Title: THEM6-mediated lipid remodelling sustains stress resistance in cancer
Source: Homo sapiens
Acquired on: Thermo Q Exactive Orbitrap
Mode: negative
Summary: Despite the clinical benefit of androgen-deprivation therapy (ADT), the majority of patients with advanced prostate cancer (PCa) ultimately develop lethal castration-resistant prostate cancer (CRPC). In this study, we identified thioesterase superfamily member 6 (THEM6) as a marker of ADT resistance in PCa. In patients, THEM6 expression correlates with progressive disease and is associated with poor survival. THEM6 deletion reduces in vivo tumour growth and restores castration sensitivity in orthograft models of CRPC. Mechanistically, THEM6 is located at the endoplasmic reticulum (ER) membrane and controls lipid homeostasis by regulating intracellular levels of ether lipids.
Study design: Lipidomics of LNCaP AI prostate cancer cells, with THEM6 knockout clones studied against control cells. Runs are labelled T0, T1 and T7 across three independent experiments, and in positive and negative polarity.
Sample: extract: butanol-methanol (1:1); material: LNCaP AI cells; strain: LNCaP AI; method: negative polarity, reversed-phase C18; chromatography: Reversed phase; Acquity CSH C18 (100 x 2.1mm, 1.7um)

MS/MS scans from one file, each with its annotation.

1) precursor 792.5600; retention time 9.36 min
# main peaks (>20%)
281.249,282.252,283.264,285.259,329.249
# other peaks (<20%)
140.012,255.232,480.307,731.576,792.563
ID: Fragments are those of a phosphatidylethanolamine. Mass fits PE 18:0_22:5, C45H80NO8P, as [M-H]-.
Peak assignments: 140.012 = C2H7NO4P-; 255.232 = C16H31O2-; 281.249 = C18H33O2-; 283.264 = C18H35O2-; 285.259 = C21H33-; 329.249 = C22H33O2-; 792.563 = C45H79NO8P- precursor

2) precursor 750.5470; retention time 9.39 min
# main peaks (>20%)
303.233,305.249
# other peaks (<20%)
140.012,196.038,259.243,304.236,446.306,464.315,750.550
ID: The ion is C43H77NO7P-.
Peak assignments: 196.038 = C5H11NO5P-; 259.243 = C19H31-; 303.233 = C20H31O2-; 305.249 = C20H33O2-; 446.306 = C23H45NO5P-; 464.315 = C23H47NO6P-; 750.550 = C43H77NO7P- precursor

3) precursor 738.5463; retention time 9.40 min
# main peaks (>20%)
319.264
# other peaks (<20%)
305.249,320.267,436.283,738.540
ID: C42H77NO7P-; most likely C42H78NO7P as [M-H]-. No structure assigned. Likely class: Glycerophospholipids.
Peak assignments: 305.249 = C20H33O2-; 319.264 = C21H35O2-; 436.283 = C21H43NO6P-; 738.540 = C42H77NO7P- precursor

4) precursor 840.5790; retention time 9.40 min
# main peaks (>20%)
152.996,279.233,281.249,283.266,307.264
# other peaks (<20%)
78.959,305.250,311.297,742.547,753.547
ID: C46H83NO10P-; most likely C46H84NO10P as [M-H]-. No structure assigned. Likely class: Glycerophospholipids.
Peak assignments: 78.959 = O3P-; 152.996 = C3H6O5P-; 279.233 = C18H31O2-; 281.249 = C18H33O2-; 283.266 = C18H35O2-; 305.250 = C20H33O2-; 307.264 = C20H35O2-; 311.297 = C20H39O2-

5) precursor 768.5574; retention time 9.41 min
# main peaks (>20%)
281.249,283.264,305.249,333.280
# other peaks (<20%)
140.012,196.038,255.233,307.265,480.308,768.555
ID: [M-H]- of PE 38:3, C43H80NO8P (rule-based lipid annotation).
Peak assignments: 140.012 = C2H7NO4P-; 196.038 = C5H11NO5P-; 255.233 = C16H31O2-; 281.249 = C18H33O2-; 283.264 = C18H35O2-; 305.249 = C20H33O2-; 307.265 = C20H35O2-; 333.280 = C22H37O2-; 480.308 = C23H47NO7P-; 768.555 = C43H79NO8P- precursor

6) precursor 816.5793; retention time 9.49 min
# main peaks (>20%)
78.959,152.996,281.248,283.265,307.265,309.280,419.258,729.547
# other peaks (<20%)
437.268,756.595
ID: phosphatidylserine; PS 18:0_20:1; C44H84NO10P; [M-H]-.
Peak assignments: 78.959 = O3P-; 152.996 = C3H6O5P-; 281.248 = C18H33O2-; 283.265 = C18H35O2-; 307.265 = C20H35O2-; 309.280 = C20H37O2-

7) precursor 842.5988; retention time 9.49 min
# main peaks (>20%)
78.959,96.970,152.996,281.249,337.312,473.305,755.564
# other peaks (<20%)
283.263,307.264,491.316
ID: Fragments are those of a phosphatidylserine. Mass fits PS 18:1_22:1, C46H86NO10P, as [M-H]-.
Peak assignments: 78.959 = O3P-; 96.970 = H2O4P-; 152.996 = C3H6O5P-; 281.249 = C18H33O2-; 283.263 = C18H35O2-; 307.264 = C20H35O2-; 337.312 = C22H41O2-; 473.305 = C25H46O6P-; 491.316 = C25H48O7P-

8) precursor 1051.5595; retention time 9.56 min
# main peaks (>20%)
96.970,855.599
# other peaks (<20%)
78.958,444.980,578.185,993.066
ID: No confident match or formula.

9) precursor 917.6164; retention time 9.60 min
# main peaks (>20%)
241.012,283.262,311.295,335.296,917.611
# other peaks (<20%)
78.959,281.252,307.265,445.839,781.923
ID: phosphatidylinositol; PI 20:0_20:2; C49H91O13P; [M-H]-.
Peak assignments: 78.959 = O3P-; 241.012 = C6H10O8P-; 307.265 = C20H35O2-; 311.295 = C20H39O2-; 335.296 = C22H39O2-; 917.611 = C49H90O13P- precursor

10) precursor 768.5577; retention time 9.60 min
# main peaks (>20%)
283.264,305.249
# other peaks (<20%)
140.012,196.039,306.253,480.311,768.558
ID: [M-H]- of PE 18:0_20:3, C43H80NO8P (rule-based lipid annotation). Double-bond positions are not determined.
Peak assignments: 283.264 = C18H35O2-; 305.249 = C20H33O2-; 480.311 = C23H47NO7P-; 768.558 = C43H79NO8P- precursor

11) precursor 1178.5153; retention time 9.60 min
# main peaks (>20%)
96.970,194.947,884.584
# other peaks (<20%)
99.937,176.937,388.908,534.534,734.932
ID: No annotation.

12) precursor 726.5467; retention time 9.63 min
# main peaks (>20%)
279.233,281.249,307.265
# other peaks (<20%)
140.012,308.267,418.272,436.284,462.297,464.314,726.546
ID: The ion is C41H77NO7P-. Likely class: Glycerophospholipids.
Peak assignments: 279.233 = C18H31O2-; 281.249 = C18H33O2-; 307.265 = C20H35O2-; 436.284 = C21H43NO6P-; 464.314 = C23H47NO6P-; 726.546 = C41H77NO7P- precursor

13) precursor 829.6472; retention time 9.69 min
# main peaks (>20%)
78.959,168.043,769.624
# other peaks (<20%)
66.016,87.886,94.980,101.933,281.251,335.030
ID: sphingomyelin; SM 40:2;O2; C45H89N2O6P; [M+HCOO]-.
Peak assignments: 78.959 = O3P-; 168.043 = C4H11NO4P-; 769.624 = C44H86N2O6P-

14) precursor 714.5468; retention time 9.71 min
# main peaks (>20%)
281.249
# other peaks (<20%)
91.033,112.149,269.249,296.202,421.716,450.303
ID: C40H77NO7P-; most likely C40H78NO7P as [M-H]-. No structure assigned. Likely class: Glycerophospholipids.
Peak assignments: 269.249 = C17H33O2-; 281.249 = C18H33O2-

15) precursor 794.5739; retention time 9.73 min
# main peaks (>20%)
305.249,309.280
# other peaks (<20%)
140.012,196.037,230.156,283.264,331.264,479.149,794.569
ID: Fragments are those of a phosphatidylethanolamine. Mass fits PE 20:1_20:3, C45H82NO8P, as [M-H]-.
Peak assignments: 283.264 = C18H35O2-; 305.249 = C20H33O2-; 309.280 = C20H37O2-; 331.264 = C22H35O2-; 794.569 = C45H81NO8P- precursor

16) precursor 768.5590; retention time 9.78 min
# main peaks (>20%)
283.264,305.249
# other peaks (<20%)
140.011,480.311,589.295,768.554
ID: PE 18:0_20:3, C43H80NO8P, [M-H]-; phosphatidylethanolamine by its class-specific fragments.
Peak assignments: 283.264 = C18H35O2-; 305.249 = C20H33O2-; 480.311 = C23H47NO7P-; 768.554 = C43H79NO8P- precursor

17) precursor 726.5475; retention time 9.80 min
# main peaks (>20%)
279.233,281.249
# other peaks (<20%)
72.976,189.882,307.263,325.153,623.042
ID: C41H77NO7P-; most likely C41H78NO7P as [M-H]-. No structure assigned. Likely class: Glycerophospholipids.
Peak assignments: 279.233 = C18H31O2-; 281.249 = C18H33O2-

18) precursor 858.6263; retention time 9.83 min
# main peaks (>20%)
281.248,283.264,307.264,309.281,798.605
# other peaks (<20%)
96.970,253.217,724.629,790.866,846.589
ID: phosphatidylcholine; PC 38:2; C46H88NO8P; [M+HCOO]-.
Peak assignments: 96.970 = H2O4P-; 253.217 = C16H29O2-; 281.248 = C18H33O2-; 283.264 = C18H35O2-; 307.264 = C20H35O2-; 309.281 = C20H37O2-; 798.605 = C45H85NO8P-

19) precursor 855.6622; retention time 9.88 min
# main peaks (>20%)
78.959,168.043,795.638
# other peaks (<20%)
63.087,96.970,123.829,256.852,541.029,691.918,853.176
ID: SM 42:3;O2, C47H91N2O6P, [M+HCOO]-; sphingomyelin by its class-specific fragments.
Peak assignments: 78.959 = O3P-; 96.970 = H2O4P-; 168.043 = C4H11NO4P-; 795.638 = C46H88N2O6P-

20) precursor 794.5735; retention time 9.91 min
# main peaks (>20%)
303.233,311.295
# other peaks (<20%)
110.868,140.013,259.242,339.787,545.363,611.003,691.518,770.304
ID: PE 20:0_20:4, C45H82NO8P, [M-H]-; phosphatidylethanolamine by its class-specific fragments.
Peak assignments: 140.013 = C2H7NO4P-; 303.233 = C20H31O2-; 311.295 = C20H39O2-; 545.363 = C29H54O7P-

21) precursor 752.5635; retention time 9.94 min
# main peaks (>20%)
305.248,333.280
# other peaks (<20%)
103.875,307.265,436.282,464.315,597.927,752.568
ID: C43H79NO7P-; most likely C43H80NO7P as [M-H]-. No structure assigned. Likely class: Glycerophospholipids.
Peak assignments: 305.248 = C20H33O2-; 307.265 = C20H35O2-; 333.280 = C22H37O2-; 436.282 = C21H43NO6P-; 464.315 = C23H47NO6P-; 752.568 = C43H79NO7P- precursor

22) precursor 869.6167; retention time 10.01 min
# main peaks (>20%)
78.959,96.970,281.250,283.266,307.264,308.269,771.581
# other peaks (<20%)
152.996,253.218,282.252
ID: No annotation.

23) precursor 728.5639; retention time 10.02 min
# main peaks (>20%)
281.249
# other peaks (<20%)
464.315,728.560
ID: C41H79NO7P-; most likely C41H80NO7P as [M-H]-. No structure assigned. Likely class: Glycerophospholipids.
Peak assignments: 281.249 = C18H33O2-; 464.315 = C23H47NO6P-; 728.560 = C41H79NO7P- precursor

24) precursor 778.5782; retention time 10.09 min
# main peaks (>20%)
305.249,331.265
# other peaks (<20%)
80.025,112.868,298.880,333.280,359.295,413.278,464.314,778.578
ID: C45H81NO7P-; most likely C45H82NO7P as [M-H]-. No structure assigned.
Peak assignments: 305.249 = C20H33O2-; 331.265 = C22H35O2-; 333.280 = C22H37O2-; 359.295 = C24H39O2-; 464.314 = C23H47NO6P-; 778.578 = C45H81NO7P- precursor

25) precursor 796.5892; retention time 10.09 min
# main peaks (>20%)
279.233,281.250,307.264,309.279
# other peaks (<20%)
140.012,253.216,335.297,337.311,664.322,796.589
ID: Lipid: PE 20:1_20:2 (C45H84NO8P, [M-H]-).
Peak assignments: 253.216 = C16H29O2-; 279.233 = C18H31O2-; 281.250 = C18H33O2-; 307.264 = C20H35O2-; 309.279 = C20H37O2-; 335.297 = C22H39O2-; 337.311 = C22H41O2-; 796.589 = C45H83NO8P- precursor

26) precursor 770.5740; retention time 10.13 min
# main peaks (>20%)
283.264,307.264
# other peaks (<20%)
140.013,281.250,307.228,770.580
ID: phosphatidylethanolamine; PE 18:0_20:2; C43H82NO8P; [M-H]-.
Peak assignments: 140.013 = C2H7NO4P-; 281.250 = C18H33O2-; 283.264 = C18H35O2-; 307.264 = C20H35O2-; 770.580 = C43H81NO8P- precursor

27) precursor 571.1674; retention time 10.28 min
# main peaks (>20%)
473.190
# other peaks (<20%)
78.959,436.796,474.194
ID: Formula only (level 4): ion C18H36O18P-; adduct uncertain.
Peak assignments: 473.190 = C18H33O14-

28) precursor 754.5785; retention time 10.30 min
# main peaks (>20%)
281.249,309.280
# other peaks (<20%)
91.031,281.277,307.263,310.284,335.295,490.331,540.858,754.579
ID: C43H81NO7P-; most likely C43H82NO7P as [M-H]-. No structure assigned. Likely class: Glycerophospholipids.
Peak assignments: 281.249 = C18H33O2-; 309.280 = C20H37O2-; 335.295 = C22H39O2-; 490.331 = C25H49NO6P-; 754.579 = C43H81NO7P- precursor

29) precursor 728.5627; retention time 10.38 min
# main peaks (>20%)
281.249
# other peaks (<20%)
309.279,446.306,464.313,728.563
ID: C41H79NO7P-; most likely C41H80NO7P as [M-H]-. No structure assigned. Likely class: Glycerophospholipids.
Peak assignments: 281.249 = C18H33O2-; 446.306 = C23H45NO5P-; 464.313 = C23H47NO6P-; 728.563 = C41H79NO7P- precursor

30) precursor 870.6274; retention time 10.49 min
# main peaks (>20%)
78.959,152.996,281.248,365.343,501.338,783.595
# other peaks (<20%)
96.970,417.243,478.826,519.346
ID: PS 18:1_24:1, C48H90NO10P, [M-H]-; phosphatidylserine by its class-specific fragments.
Peak assignments: 78.959 = O3P-; 96.970 = H2O4P-; 152.996 = C3H6O5P-; 281.248 = C18H33O2-; 365.343 = C24H45O2-; 519.346 = C27H52O7P-

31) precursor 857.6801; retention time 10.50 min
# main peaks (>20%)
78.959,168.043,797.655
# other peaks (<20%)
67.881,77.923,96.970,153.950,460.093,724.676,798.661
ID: Level 3: SM 42:2;O2 | C47H93N2O6P | [M+HCOO]-.
Peak assignments: 78.959 = O3P-; 168.043 = C4H11NO4P-; 724.676 = C45H91NO3P-; 797.655 = C46H90N2O6P-

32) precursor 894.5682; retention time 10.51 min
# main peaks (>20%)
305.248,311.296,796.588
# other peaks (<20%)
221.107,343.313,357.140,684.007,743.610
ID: Not annotated.

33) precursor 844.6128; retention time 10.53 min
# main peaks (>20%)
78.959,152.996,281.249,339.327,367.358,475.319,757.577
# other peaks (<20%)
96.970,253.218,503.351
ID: Level 3: PS 18:1_22:0 | C46H88NO10P | [M-H]-. Chain lengths come from the fragments; sn-positions and double-bond positions are open.
Peak assignments: 78.959 = O3P-; 96.970 = H2O4P-; 152.996 = C3H6O5P-; 253.218 = C16H29O2-; 281.249 = C18H33O2-; 339.327 = C22H43O2-; 367.358 = C24H47O2-; 475.319 = C25H48O6P-; 503.351 = C27H52O6P-; 757.577 = C43H82O8P-

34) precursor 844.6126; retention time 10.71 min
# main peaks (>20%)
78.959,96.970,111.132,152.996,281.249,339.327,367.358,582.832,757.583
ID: C46H87NO10P-; most likely C46H88NO10P as [M-H]-. No structure assigned. Likely class: Glycerophospholipids.
Peak assignments: 78.959 = O3P-; 96.970 = H2O4P-; 152.996 = C3H6O5P-; 281.249 = C18H33O2-; 339.327 = C22H43O2-; 367.358 = C24H47O2-

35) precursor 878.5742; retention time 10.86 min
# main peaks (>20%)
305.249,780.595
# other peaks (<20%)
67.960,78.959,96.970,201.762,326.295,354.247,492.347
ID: Unknown.

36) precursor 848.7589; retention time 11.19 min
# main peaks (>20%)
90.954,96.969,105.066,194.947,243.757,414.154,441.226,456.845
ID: Unknown.

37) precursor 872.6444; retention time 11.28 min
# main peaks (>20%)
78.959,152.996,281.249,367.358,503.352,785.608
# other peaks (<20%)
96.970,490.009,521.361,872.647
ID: [M-H]- of PS 18:1_24:0, C48H92NO10P (rule-based lipid annotation). Double-bond positions are not determined.
Peak assignments: 78.959 = O3P-; 96.970 = H2O4P-; 152.996 = C3H6O5P-; 281.249 = C18H33O2-; 367.358 = C24H47O2-; 503.352 = C27H52O6P-; 521.361 = C27H54O7P-; 785.608 = C45H86O8P-; 872.647 = C48H91NO10P- precursor

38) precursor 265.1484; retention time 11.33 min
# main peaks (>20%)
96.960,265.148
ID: C12H25O4S-; most likely C12H26O4S as [M-H]-. No structure assigned. Likely class: Organic sulfuric acids and derivatives.
Chance of each structure for C12H26O4S [M-H]-: Dodecyl sulfate, CCCCCCCCCCCCOS(=O)(=O)O (0.30); dodecan-5-yl hydrogen sulfate, CCCCCCCC(CCCC)OS(=O)(=O)O (0.04); dodecan-4-yl hydrogen sulfate, CCCCCCCCC(CCC)OS(=O)(=O)O (0.04); dodecan-6-yl hydrogen sulfate, CCCCCCC(CCCCC)OS(=O)(=O)O (0.03); 2-methylundecyl hydrogen sulfate, CCCCCCCCCC(C)COS(=O)(=O)O (0.03); not listed (0.56)
Peak assignments: 96.960 = HO4S-; 265.148 = C12H25O4S- precursor
